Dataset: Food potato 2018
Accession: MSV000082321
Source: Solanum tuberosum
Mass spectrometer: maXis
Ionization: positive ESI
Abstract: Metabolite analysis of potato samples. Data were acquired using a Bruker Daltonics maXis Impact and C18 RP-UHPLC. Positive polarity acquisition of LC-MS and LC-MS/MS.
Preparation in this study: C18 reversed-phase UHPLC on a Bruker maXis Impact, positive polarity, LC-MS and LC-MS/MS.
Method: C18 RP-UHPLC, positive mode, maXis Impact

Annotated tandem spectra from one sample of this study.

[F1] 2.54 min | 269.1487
- Vs, above 60% of base peak: 205.1329 [C12H17N2O+ (loss of CH2O2 + H2O)]
- S, 25-60%: 148.0983 [C9H12N2+•], 149.1064 [C9H13N2+], 161.1070 [C10H13N2+], 187.1222 [C12H15N2+ (loss of CH6O4)], 233.1280 [C13H17N2O2+ (loss of 2 H2O)]
- M, 5-25%: 147.0914, 195.1117 [C10H15N2O2+ (loss of C3H6O2)], 251.1379 [C13H19N2O3+ (loss of H2O)], 269.1489 [precursor]
Identity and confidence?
Ion C13H21N2O4+, likely [M+H]+ of C13H20N2O4; structure open. Estimated probability 0.97.

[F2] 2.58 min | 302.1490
- Vs, above 60% of base peak: 242.1283 [C14H16N3O+ (loss of C2H4O2)]
- S, 25-60%: 212.1178 [C13H14N3+ (loss of C3H6O3)], 214.1334 [C13H16N3+ (loss of C3H4O3)]
- M, 5-25%: 198.1009 [C12H12N3+], 213.1217, 238.1343 [C15H16N3+ (loss of CH2O2 + H2O)], 266.1299 [C16H16N3O+ (loss of 2 H2O)], 284.1377 [C16H18N3O2+ (loss of H2O)], 300.1712, 302.1468 [precursor]
Annotation?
Ion C16H20N3O3+, likely [M+H]+ of C16H19N3O3; structure open. Estimated probability 0.85.

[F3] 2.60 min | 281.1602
- Vs, above 60% of base peak: 180.1017 [C10H14NO2+], 222.1125 [C12H16NO3+ (loss of CH5N3)]
- S, 25-60%: 162.0913 [C10H12NO+]
- M, 5-25%: 94.0657 [C6H8N+], 163.0938, 179.0813 [C9H11N2O2+], 221.0924 [C11H13N2O3+ (loss of C2H8N2)], 221.1266 [C12H17N2O2+ (loss of CH4N2O)], 223.1154, 281.1611 [precursor]
Best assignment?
Ion C13H21N4O3+; neutral C13H20N4O3, RDBE 6; structure open.

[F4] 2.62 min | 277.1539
- Vs, above 60% of base peak: 277.1541 [precursor]
- M, 5-25%: 144.0796 [C10H10N+], 147.0911, 172.0977, 173.1063 [C11H13N2+], 174.1120, 230.1177 [C14H16NO2+ (loss of CH5NO)], 234.1110 [C13H16NO3+ (loss of C2H5N)], 247.1420 [C14H19N2O2+ (loss of CH2O)], 259.1435 [C15H19N2O2+ (loss of H2O)]
Best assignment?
Ion C15H21N2O3+, likely [M+H]+ of C15H20N2O3; structure open. Estimated probability 0.70.

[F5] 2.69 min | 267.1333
- Vs, above 60% of base peak: 219.1127 [C12H15N2O2+ (loss of CH4O2)]
- S, 25-60%: 175.1231 [C11H15N2+ (loss of C2H4O4)], 203.1176 [C12H15N2O+ (loss of CH2O2 + H2O)]
- M, 5-25%: 135.0903, 146.0836 [C9H10N2+•], 147.0926, 161.1079 [C10H13N2+], 173.1081 [C11H13N2+ (loss of C2H6O4)], 220.1158, 221.1266 [C12H17N2O2+ (loss of CH2O2)]
Annotation?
Ion C13H19N2O4+, likely [M+H]+ of C13H18N2O4; structure open. Class: Diazines. Estimated probability 0.82.

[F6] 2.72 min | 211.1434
- Vs, above 60% of base peak: 136.0989 [C8H12N2+•], 137.1060 [C8H13N2+ (loss of C3H6O2)]
- S, 25-60%: 135.0910, 149.1067 [C9H13N2+ (loss of C2H6O2)], 160.0980, 161.1074 [C10H13N2+ (loss of CH6O2)], 175.1242, 193.1329 [C11H17N2O+ (loss of H2O)]
- M, 5-25%: 121.0751 [C7H9N2+ (loss of C4H10O2)], 145.0756 [C9H9N2+ (loss of C2H10O2)]
What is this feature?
Ion C11H19N2O2+, likely [M+H]+ of C11H18N2O2; structure open. Class: Diazines. Estimated probability 0.99.

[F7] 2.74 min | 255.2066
- Vs, above 60% of base peak: 181.1327 [C10H17N2O+ (loss of C4H10O)], 255.2053 [precursor]
- S, 25-60%: 163.1230, 237.1951 [C14H25N2O+ (loss of H2O)]
- M, 5-25%: 123.0905 [C7H11N2+], 124.0974, 137.1069 [C8H13N2+], 151.1233 [C9H15N2+], 179.1542 [C11H19N2+ (loss of C3H8O2)], 199.1433 [C10H19N2O2+ (loss of C4H8)]
What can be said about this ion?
Ion formula C14H27N2O2+; adduct and structure open. Estimated probability 0.93.

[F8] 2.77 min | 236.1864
- Vs, above 60% of base peak: 177.1381 [C11H17N2+ (loss of CH5N3)]
- M, 5-25%: 135.0915, 136.0988 [C8H12N2+•], 153.1025, 178.1412
- W, below 5%: 133.0754, 147.0902, 149.1070, 161.1093, 162.1132
Best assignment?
Ion C12H22N5+, likely [M+H]+ of C12H21N5; structure open. Estimated probability 0.97.

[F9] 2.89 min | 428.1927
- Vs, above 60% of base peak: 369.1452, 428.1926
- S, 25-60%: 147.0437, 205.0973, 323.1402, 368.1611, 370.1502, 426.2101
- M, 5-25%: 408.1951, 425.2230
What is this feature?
Unassigned.

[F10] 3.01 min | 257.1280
- Vs, above 60% of base peak: 125.0467 [C6H7NO2+•]
- S, 25-60%: 257.1282 [precursor]
- M, 5-25%: 93.0585, 108.0689, 109.0757 [C6H9N2+], 120.0676 [C7H8N2+•], 121.0749 [C7H9N2+], 126.0503, 166.0730, 211.1229 [C14H15N2+ (loss of CH2O2)]
Annotation?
Ion formula C15H17N2O2+; adduct and structure open. Estimated probability 0.95.

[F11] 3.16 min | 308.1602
- Vs, above 60% of base peak: 147.0423 [C7H5N3O+•]
- S, 25-60%: 245.1264 [C14H17N2O2+ (loss of CH5NO2)], 249.0863 [C12H13N2O4+ (loss of C3H9N)], 273.1228 [C15H17N2O3+ (loss of H2O + NH3)], 291.1339 [C15H19N2O4+ (loss of NH3)], 308.1609 [precursor]
- M, 5-25%: 119.0491 [C8H7O+], 203.0828, 217.1318 [C13H17N2O+ (loss of C2H5NO3)], 231.0756 [C12H11N2O3+ (loss of C3H11NO)]
Annotation?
Ion formula probably C15H22N3O4+. Estimated probability 0.89.

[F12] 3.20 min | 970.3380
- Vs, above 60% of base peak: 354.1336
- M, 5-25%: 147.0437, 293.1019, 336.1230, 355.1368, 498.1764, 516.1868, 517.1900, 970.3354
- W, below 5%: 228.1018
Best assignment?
No confident match or formula.
